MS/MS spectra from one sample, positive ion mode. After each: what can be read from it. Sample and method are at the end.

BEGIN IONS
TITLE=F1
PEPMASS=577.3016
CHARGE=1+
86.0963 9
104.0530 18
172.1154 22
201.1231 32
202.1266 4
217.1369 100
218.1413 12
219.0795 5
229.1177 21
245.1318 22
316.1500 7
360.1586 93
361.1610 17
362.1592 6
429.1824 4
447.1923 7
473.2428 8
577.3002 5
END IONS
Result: C24H45N6O8S+; most likely C24H44N6O8S as [M+H]+. No structure assigned. RT 3.4 min.
Peak assignments: 86.0963 C5H12N+; 104.0530 C4H10NS+; 172.1154 C9H18NS+; 201.1231 C9H17N2O3+; 217.1369 C10H21N2OS+; 229.1177 C10H17N2O4+; 316.1500 C13H22N3O6+; 360.1586 C15H26N3O5S+; 362.1592 C11H28N3O8S+; 473.2428 C21H37N4O6S+; 577.3002 C24H45N6O8S+ (precursor)

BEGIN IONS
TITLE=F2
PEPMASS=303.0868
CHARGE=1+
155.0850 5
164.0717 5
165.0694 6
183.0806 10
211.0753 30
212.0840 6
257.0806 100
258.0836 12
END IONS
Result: C16H15O6+; most likely C16H14O6 as [M+H]+. No structure assigned. RT 3.4 min.
Peak assignments: 155.0850 C12H11+; 165.0694 C13H9+; 183.0806 C13H11O+; 211.0753 C14H11O2+; 257.0806 C15H13O4+
Chance of each structure for C16H14O6 [M+H]+: O=C(O)Cc1ccc(O)c(-c2cc(CC(=O)O)ccc2O)c1 14%; 2-[4-[5-(carboxymethyl)-2-hydroxyphenoxy]phenyl]acetic acid, O=C(O)Cc1ccc(Oc2cc(CC(=O)O)ccc2O)cc1 12%; something else 74%

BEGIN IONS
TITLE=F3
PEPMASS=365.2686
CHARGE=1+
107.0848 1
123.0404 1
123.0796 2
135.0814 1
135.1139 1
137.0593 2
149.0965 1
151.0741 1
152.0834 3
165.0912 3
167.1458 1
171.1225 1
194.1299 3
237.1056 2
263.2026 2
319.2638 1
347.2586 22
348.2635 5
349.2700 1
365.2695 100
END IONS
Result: C22H37O4+; most likely C22H36O4 as [M+H]+. No structure assigned. RT 6.6 min.
Peak assignments: 107.0848 C8H11+; 123.0796 C8H11O+; 137.0593 C8H9O2+; 149.0965 C10H13O+; 152.0834 C9H12O2+•; 165.0912 C10H13O2+; 194.1299 C12H18O2+•; 319.2638 C21H35O2+; 347.2586 C22H35O3+; 365.2695 C22H37O4+ (precursor)

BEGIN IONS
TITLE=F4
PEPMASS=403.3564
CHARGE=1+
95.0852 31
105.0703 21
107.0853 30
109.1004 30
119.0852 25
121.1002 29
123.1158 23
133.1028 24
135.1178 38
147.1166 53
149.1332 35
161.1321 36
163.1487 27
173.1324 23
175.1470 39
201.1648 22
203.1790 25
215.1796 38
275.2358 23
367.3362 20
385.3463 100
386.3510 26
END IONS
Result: Composition C27H47O2+; not identified further. Likely class: Steroids and steroid derivatives. RT 7.2 min.
Peak assignments: 95.0852 C7H11+; 105.0703 C8H9+; 107.0853 C8H11+; 109.1004 C8H13+; 119.0852 C9H11+; 121.1002 C9H13+; 123.1158 C9H15+; 147.1166 C11H15+; 149.1332 C11H17+; 161.1321 C12H17+; 163.1487 C12H19+; 173.1324 C13H17+; 175.1470 C13H19+; 203.1790 C15H23+; 215.1796 C16H23+; 275.2358 C19H31O+; 367.3362 C27H43+; 385.3463 C27H45O+
Chance of each structure: CC(CO)CCCC(C)C1CCC2C3CCC4CC(O)CCC4(C)C3CC(O)C12C as [M+H-H2O]+ (in silico) 6%; 26-hydroxycholesterol, CC(CO)CCCC(C)C1CCC2C3CC=C4CC(O)CCC4(C)C3CCC12C as [M+H]+ 4%; CC(CO)CCCC(C)C1CCC2C3CC(O)C4CC(O)CCC4(C)C3CCC12C as [M+H-H2O]+ 4%; something else 86%

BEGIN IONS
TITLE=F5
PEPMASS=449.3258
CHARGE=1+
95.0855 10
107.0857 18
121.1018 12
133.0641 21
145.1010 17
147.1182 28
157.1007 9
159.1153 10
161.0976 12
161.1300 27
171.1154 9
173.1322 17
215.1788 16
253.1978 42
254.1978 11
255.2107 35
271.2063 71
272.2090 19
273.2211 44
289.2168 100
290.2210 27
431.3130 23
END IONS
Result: Composition C27H45O5+; not identified further. RT 5.5 min.
Peak assignments: 95.0855 C7H11+; 107.0857 C8H11+; 121.1018 C9H13+; 133.0641 C9H9O+; 145.1010 C11H13+; 157.1007 C12H13+; 173.1322 C13H17+; 215.1788 C16H23+; 255.2107 C19H27+; 271.2063 C19H27O+; 273.2211 C19H29O+; 289.2168 C19H29O2+; 431.3130 C27H43O4+

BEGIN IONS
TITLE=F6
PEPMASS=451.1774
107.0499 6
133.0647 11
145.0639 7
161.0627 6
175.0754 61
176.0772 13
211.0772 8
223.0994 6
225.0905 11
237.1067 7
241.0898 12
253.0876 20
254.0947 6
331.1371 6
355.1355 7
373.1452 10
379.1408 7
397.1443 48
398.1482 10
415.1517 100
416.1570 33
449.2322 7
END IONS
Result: Unassigned. RT 4.4 min.

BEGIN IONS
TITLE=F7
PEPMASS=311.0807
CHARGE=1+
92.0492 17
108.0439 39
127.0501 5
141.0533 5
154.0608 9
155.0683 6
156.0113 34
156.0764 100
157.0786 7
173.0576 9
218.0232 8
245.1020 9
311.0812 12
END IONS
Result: Composition C12H15N4O4S+; not identified further. Likely class: Benzene and substituted derivatives. RT 3.9 min.
Peak assignments: 92.0492 C6H6N+; 108.0439 C6H6NO+; 127.0501 C5H7N2O2+; 154.0608 C6H8N3O2+; 156.0113 C6H6NO2S+; 156.0764 C6H10N3O2+; 218.0232 C6H8N3O4S+; 245.1020 C12H13N4O2+; 311.0812 C12H15N4O4S+ (precursor)

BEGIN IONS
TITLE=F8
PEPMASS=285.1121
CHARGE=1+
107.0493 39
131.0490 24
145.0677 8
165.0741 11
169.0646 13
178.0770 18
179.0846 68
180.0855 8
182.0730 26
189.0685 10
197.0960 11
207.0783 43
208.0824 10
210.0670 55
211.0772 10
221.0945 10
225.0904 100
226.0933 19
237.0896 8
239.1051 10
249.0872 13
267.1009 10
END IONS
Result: C17H17O4+; most likely C17H16O4 as [M+H]+. No structure assigned. RT 3.6 min.
Peak assignments: 107.0493 C7H7O+; 131.0490 C9H7O+; 169.0646 C12H9O+; 178.0770 C14H10+•; 179.0846 C14H11+; 182.0730 C13H10O+•; 197.0960 C14H13O+; 210.0670 C14H10O2+•; 225.0904 C15H13O2+; 237.0896 C16H13O2+; 239.1051 C16H15O2+; 267.1009 C17H15O3+

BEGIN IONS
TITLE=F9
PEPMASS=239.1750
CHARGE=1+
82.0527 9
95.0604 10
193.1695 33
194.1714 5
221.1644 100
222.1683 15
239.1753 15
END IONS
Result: C13H23N2O2+; most likely C13H22N2O2 as [M+H]+. No structure assigned. RT 3.4 min.
Peak assignments: 95.0604 C5H7N2+; 193.1695 C12H21N2+; 221.1644 C13H21N2O+; 239.1753 C13H23N2O2+ (precursor)
Chance of each structure for C13H22N2O2 [M+H]+: 10-(1H-imidazol-5-yl)decanoic acid, O=C(O)CCCCCCCCCc1cnc[nH]1 46%; something else 54%

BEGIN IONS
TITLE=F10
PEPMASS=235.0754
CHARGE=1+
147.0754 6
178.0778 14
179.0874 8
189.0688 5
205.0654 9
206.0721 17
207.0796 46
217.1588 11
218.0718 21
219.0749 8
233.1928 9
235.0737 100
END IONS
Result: Composition C16H11O2+; not identified further. RT 6.0 min.
Peak assignments: 178.0778 C14H10+•; 189.0688 C15H9+; 205.0654 C15H9O+; 206.0721 C15H10O+•; 207.0796 C15H11O+; 218.0718 C16H10O+•; 235.0737 C16H11O2+ (precursor)

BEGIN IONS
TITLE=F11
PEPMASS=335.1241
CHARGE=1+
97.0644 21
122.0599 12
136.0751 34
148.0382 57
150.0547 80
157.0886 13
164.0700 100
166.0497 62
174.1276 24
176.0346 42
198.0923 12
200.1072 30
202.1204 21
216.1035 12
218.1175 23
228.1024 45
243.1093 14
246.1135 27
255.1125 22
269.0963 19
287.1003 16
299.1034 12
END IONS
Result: Composition C16H19N2O6+; not identified further. RT 3.8 min.
Peak assignments: 97.0644 C6H9O+; 122.0599 C7H8NO+; 136.0751 C8H10NO+; 148.0382 C8H6NO2+; 150.0547 C8H8NO2+; 157.0886 C11H11N+•; 164.0700 C9H10NO2+; 166.0497 C8H8NO3+; 174.1276 C12H16N+; 176.0346 C9H6NO3+; 200.1072 C13H14NO+; 218.1175 C13H16NO2+; 228.1024 C14H14NO2+; 255.1125 C15H15N2O2+; 299.1034 C16H15N2O4+

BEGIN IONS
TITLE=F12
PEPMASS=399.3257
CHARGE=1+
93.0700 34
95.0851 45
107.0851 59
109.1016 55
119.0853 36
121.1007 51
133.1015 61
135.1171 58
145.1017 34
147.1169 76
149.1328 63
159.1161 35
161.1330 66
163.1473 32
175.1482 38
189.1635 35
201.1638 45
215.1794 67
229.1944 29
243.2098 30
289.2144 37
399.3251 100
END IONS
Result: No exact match. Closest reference: 5beta-Cholestane-3alpha,7alpha,26-triol, CC(CO)CCCC(C)C1CCC2C3C(O)CC4CC(O)CCC4(C)C3CCC12C ([M+H-2H2O]+ 385.3465), shifted by +13.9793 (+O -H2). That gives C27H43O2+. Likely change: CH2 oxidized to a carbonyl. RT 6.9 min.
Peak assignments: 95.0851 C7H11+; 107.0851 C8H11+; 109.1016 C8H13+; 119.0853 C9H11+; 121.1007 C9H13+; 133.1015 C10H13+; 135.1171 C10H15+; 145.1017 C11H13+; 147.1169 C11H15+; 149.1328 C11H17+; 159.1161 C12H15+; 161.1330 C12H17+; 163.1473 C12H19+; 175.1482 C13H19+; 189.1635 C14H21+; 201.1638 C15H21+; 215.1794 C16H23+; 229.1944 C17H25+; 243.2098 C18H27+; 289.2144 C19H29O2+; 399.3251 C27H43O2+ (precursor)

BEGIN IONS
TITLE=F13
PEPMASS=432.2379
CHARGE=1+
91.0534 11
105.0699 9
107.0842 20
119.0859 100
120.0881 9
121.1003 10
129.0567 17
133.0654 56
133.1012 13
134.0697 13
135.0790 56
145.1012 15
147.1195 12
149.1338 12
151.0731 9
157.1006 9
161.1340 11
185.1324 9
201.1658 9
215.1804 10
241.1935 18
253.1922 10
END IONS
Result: Composition C24H34NO6+; not identified further. RT 5.8 min.
Peak assignments: 91.0534 C7H7+; 105.0699 C8H9+; 119.0859 C9H11+; 121.1003 C9H13+; 129.0567 C9H7N+•; 133.0654 C9H9O+; 133.1012 C10H13+; 145.1012 C11H13+; 157.1006 C12H13+; 185.1324 C14H17+; 241.1935 C18H25+

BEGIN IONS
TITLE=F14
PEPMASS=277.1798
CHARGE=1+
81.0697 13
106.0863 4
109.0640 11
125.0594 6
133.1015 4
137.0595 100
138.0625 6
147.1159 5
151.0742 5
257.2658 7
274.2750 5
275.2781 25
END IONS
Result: Composition C17H25O3+; not identified further. RT 5.3 min.
Peak assignments: 81.0697 C6H9+; 109.0640 C7H9O+; 125.0594 C7H9O2+; 133.1015 C10H13+; 137.0595 C8H9O2+; 147.1159 C11H15+; 151.0742 C9H11O2+

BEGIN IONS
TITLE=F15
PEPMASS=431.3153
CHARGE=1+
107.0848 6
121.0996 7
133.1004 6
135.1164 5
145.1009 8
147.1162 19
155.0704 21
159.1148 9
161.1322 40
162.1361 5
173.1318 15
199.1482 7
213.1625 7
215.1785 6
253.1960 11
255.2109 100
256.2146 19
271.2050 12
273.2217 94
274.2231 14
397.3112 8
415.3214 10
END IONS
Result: Composition C27H43O4+; not identified further. Likely class: Steroids and steroid derivatives. RT 6.6 min.
Peak assignments: 107.0848 C8H11+; 133.1004 C10H13+; 135.1164 C10H15+; 145.1009 C11H13+; 147.1162 C11H15+; 155.0704 C8H11O3+; 161.1322 C12H17+; 173.1318 C13H17+; 199.1482 C15H19+; 213.1625 C16H21+; 215.1785 C16H23+; 253.1960 C19H25+; 255.2109 C19H27+; 271.2050 C19H27O+; 273.2217 C19H29O+
Chance of each structure for C27H42O4 [M+H]+: C=C1COC2(OC3CC4C5CCC6CC(O)CCC6(C)C5CCC4(C)C3C2C)C(O)C1 (in silico) 11%; something else 89%

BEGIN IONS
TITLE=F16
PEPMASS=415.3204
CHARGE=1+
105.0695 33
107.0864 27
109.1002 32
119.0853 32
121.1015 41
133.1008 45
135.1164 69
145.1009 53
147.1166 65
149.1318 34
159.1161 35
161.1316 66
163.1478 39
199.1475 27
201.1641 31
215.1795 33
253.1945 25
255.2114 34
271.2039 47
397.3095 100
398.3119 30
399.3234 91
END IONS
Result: Composition C27H43O3+; not identified further. Likely class: Steroids and steroid derivatives. RT 7.0 min.
Peak assignments: 105.0695 C8H9+; 109.1002 C8H13+; 119.0853 C9H11+; 121.1015 C9H13+; 133.1008 C10H13+; 135.1164 C10H15+; 145.1009 C11H13+; 147.1166 C11H15+; 149.1318 C11H17+; 159.1161 C12H15+; 161.1316 C12H17+; 163.1478 C12H19+; 199.1475 C15H19+; 201.1641 C15H21+; 215.1795 C16H23+; 253.1945 C19H25+; 255.2114 C19H27+; 271.2039 C19H27O+; 397.3095 C27H41O2+

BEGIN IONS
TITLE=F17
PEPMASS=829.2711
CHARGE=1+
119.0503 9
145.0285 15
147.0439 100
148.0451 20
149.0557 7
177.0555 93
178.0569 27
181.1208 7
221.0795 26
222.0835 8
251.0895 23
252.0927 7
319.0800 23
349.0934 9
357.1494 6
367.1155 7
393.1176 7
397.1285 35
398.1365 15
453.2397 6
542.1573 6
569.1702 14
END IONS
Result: Composition C44H45O16+; not identified further. RT 5.0 min.
Peak assignments: 145.0285 C9H5O2+; 147.0439 C9H7O2+; 221.0795 C12H13O4+; 319.0800 C16H15O7+; 357.1494 C24H21O3+; 367.1155 C21H19O6+; 393.1176 C19H21O9+; 397.1285 C22H21O7+; 398.1365 C22H22O7+•; 453.2397 C31H33O3+

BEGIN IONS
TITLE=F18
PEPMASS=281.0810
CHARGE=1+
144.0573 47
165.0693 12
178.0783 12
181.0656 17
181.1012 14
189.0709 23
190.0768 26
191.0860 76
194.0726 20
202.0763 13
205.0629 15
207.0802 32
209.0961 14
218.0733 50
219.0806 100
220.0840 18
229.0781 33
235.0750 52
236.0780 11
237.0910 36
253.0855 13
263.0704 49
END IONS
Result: Composition C17H13O4+; not identified further. Likely class: Naphthalenes. RT 3.5 min.
Peak assignments: 144.0573 C10H8O+•; 165.0693 C13H9+; 178.0783 C14H10+•; 181.1012 C14H13+; 190.0768 C15H10+•; 191.0860 C15H11+; 194.0726 C14H10O+•; 202.0763 C16H10+•; 207.0802 C15H11O+; 209.0961 C15H13O+; 218.0733 C16H10O+•; 219.0806 C16H11O+; 235.0750 C16H11O2+; 237.0910 C16H13O2+; 253.0855 C16H13O3+; 263.0704 C17H11O3+

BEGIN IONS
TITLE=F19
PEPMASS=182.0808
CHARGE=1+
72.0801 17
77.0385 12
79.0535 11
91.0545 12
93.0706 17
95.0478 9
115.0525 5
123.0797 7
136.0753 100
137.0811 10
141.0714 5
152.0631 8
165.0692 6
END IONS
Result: Composition C9H12NO3+; not identified further. RT 3.8 min.
Peak assignments: 77.0385 C6H5+; 79.0535 C6H7+; 91.0545 C7H7+; 93.0706 C7H9+; 123.0797 C8H11O+; 136.0753 C8H10NO+

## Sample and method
Source: Ceratotherium simum simum
MS platform: maXis
Study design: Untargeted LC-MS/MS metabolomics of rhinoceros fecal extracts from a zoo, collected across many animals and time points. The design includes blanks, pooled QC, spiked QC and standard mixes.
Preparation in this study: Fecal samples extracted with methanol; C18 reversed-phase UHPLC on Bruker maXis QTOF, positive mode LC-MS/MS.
Extract: methanol
Material: feces
Method: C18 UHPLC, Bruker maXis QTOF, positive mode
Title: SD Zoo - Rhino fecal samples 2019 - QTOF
